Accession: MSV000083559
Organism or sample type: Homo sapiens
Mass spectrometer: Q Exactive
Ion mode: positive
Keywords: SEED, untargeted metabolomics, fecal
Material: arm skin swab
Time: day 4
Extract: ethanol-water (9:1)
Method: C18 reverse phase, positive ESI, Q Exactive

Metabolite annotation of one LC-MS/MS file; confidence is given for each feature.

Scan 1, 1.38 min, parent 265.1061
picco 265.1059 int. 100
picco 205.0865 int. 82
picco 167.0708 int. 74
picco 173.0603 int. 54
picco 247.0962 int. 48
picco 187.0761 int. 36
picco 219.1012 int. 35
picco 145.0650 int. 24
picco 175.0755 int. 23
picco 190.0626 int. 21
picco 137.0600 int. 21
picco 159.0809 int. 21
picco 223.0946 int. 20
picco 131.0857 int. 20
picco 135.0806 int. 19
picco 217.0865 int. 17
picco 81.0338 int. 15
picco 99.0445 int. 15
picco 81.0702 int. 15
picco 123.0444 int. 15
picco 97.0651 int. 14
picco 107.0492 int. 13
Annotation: Composition C14H17O5+; not identified further. Estimated probability 0.97.
Annotated peaks: 81.0338 C5H5O+; 81.0702 C6H9+; 97.0651 C6H9O+; 99.0445 C5H7O2+; 107.0492 C7H7O+; 123.0444 C7H7O2+; 131.0857 C10H11+; 135.0806 C9H11O+; 137.0600 C8H9O2+; 145.0650 C10H9O+; 159.0809 C11H11O+; 167.0708 C9H11O3+ (loss of C5H6O2); 173.0603 C11H9O2+ (loss of C3H8O3); 175.0755 C11H11O2+ (loss of C3H6O3); 187.0761 C12H11O2+ (loss of C2H6O3); 190.0626 C11H10O3+•; 205.0865 C12H13O3+ (loss of C2H4O2); 217.0865 C13H13O3+ (loss of CH4O2); 219.1012 C13H15O3+ (loss of CH2O2); 247.0962 C14H15O4+ (loss of H2O); 265.1059 C14H17O5+ precursor

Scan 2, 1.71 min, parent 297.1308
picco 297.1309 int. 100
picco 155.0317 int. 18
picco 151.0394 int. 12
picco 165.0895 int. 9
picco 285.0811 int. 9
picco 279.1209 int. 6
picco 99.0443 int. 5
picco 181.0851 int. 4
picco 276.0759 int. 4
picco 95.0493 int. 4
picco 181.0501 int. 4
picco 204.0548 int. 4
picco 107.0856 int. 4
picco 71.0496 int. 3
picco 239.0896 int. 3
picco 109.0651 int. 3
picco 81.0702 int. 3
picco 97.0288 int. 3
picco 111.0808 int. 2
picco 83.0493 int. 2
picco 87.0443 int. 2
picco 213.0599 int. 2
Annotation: C13H22NaO6+; most likely C13H22O6 as [M+Na]+. No structure assigned. Estimated probability 0.93.
Annotated peaks: 71.0496 C4H7O+; 81.0702 C6H9+; 83.0493 C5H7O+; 87.0443 C4H7O2+; 95.0493 C6H7O+; 97.0288 C5H5O2+; 99.0443 C5H7O2+; 107.0856 C8H11+; 109.0651 C7H9O+; 111.0808 C7H11O+; 151.0394 C8H7O3+; 155.0317 C5H8NaO4+; 165.0895 C8H14NaO2+; 239.0896 C10H16NaO5+ (loss of C3H6O); 279.1209 C13H20NaO5+ (loss of H2O); 297.1309 C13H22NaO6+ precursor

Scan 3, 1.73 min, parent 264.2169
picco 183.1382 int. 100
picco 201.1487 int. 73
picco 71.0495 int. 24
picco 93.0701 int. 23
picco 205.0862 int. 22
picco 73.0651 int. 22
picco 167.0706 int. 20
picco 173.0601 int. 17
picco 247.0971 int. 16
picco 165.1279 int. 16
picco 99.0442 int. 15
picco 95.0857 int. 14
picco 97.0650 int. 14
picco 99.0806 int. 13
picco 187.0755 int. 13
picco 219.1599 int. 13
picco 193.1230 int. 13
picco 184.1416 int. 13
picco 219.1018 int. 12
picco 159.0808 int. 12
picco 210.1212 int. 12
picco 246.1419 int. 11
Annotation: Composition C13H30NO4+; not identified further. Estimated probability 0.91.
Annotated peaks: 71.0495 C4H7O+; 73.0651 C4H9O+; 93.0701 C7H9+; 95.0857 C7H11+; 97.0650 C6H9O+; 99.0442 C5H7O2+; 99.0806 C6H11O+; 165.1279 C11H17O+ (loss of C2H13NO3); 183.1382 C11H19O2+ (loss of C2H11NO2); 201.1487 C11H21O3+ (loss of C2H9NO); 219.1599 C11H23O4+ (loss of C2H7N)

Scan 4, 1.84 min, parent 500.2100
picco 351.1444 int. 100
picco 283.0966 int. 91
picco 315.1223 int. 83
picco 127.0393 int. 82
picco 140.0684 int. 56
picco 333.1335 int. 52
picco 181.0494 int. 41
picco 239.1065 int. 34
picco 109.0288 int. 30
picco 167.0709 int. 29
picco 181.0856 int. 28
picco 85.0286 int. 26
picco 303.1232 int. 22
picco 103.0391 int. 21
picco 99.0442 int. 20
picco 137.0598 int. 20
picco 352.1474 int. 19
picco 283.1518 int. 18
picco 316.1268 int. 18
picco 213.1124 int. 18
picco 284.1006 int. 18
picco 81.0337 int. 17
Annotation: Composition C21H35NNaO11+; not identified further. Another ion of the same compound would help confirm this. Estimated probability 0.96.
Annotated peaks: 81.0337 C5H5O+; 85.0286 C4H5O2+; 99.0442 C5H7O2+; 103.0391 C4H7O3+; 109.0288 C6H5O2+; 127.0393 C6H7O3+; 137.0598 C8H9O2+; 140.0684 C5H11NNaO2+; 167.0709 C9H11O3+; 181.0494 C9H9O4+; 181.0856 C10H13O3+; 213.1124 C11H17O4+; 283.1518 C13H24NaO5+; 315.1223 C18H19O5+

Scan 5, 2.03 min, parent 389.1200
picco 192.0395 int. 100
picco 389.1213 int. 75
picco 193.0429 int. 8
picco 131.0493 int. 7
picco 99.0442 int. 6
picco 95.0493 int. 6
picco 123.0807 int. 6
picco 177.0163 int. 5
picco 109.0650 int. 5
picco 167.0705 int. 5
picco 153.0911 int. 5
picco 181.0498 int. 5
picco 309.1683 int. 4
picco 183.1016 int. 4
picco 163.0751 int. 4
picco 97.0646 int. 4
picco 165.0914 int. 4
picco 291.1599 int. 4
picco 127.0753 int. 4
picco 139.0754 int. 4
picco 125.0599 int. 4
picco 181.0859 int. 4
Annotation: C18H22NaO8+; most likely C18H22O8 as [M+Na]+. No structure assigned. Estimated probability 0.90.
Annotated peaks: 95.0493 C6H7O+; 99.0442 C5H7O2+; 109.0650 C7H9O+; 131.0493 C9H7O+; 153.0911 C9H13O2+; 167.0705 C9H11O3+; 177.0163 C7H6NaO4+; 181.0498 C9H9O4+; 192.0395 C8H9NaO4+•; 389.1213 C18H22NaO8+ precursor

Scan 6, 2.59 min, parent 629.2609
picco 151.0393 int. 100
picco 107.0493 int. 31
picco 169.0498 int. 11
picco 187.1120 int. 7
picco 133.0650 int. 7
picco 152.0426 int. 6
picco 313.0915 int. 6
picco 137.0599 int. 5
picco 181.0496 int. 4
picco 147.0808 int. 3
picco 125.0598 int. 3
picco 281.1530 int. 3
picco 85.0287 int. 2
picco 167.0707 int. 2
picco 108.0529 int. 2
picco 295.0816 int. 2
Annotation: Composition C33H41O12+; not identified further. Estimated probability 0.96.
Annotated peaks: 107.0493 C7H7O+; 133.0650 C9H9O+; 137.0599 C8H9O2+; 151.0393 C8H7O3+; 169.0498 C8H9O4+; 181.0496 C9H9O4+; 187.1120 C13H15O+; 313.0915 C14H17O8+

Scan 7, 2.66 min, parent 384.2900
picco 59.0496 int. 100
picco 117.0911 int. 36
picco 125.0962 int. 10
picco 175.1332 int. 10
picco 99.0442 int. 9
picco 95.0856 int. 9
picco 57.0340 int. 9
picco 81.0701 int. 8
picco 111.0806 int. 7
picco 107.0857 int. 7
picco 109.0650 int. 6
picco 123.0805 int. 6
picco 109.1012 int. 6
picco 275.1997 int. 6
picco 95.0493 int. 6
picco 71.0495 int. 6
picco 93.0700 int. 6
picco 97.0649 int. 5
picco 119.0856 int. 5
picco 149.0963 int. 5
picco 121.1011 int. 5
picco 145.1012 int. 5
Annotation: The ion is best explained as C25H38NO2+.
Annotated peaks: 57.0340 C3H5O+; 59.0496 C3H7O+; 71.0495 C4H7O+; 81.0701 C6H9+; 93.0700 C7H9+; 95.0493 C6H7O+; 95.0856 C7H11+; 97.0649 C6H9O+; 99.0442 C5H7O2+; 107.0857 C8H11+; 109.0650 C7H9O+; 109.1012 C8H13+; 111.0806 C7H11O+; 117.0911 C6H13O2+; 119.0856 C9H11+; 121.1011 C9H13+; 125.0962 C8H13O+; 145.1012 C11H13+; 149.0963 C10H13O+; 275.1997 C18H27O2+

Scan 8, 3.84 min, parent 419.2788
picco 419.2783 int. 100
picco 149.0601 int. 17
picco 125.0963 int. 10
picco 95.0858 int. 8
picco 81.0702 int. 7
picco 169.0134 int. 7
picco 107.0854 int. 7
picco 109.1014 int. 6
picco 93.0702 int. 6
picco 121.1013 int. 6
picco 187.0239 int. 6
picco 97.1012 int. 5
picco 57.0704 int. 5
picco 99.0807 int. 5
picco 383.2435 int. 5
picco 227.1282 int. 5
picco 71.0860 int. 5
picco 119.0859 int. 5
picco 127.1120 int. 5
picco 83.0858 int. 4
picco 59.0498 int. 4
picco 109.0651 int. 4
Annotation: Tentative composition C25H39O5+. Estimated probability 0.77.
Annotated peaks: 57.0704 C4H9+; 59.0498 C3H7O+; 71.0860 C5H11+; 81.0702 C6H9+; 83.0858 C6H11+; 93.0702 C7H9+; 95.0858 C7H11+; 97.1012 C7H13+; 99.0807 C6H11O+; 107.0854 C8H11+; 109.0651 C7H9O+; 109.1014 C8H13+; 119.0859 C9H11+; 121.1013 C9H13+; 125.0963 C8H13O+; 127.1120 C8H15O+; 149.0601 C9H9O2+; 169.0134 C7H5O5+; 227.1282 C12H19O4+; 419.2783 C25H39O5+ precursor
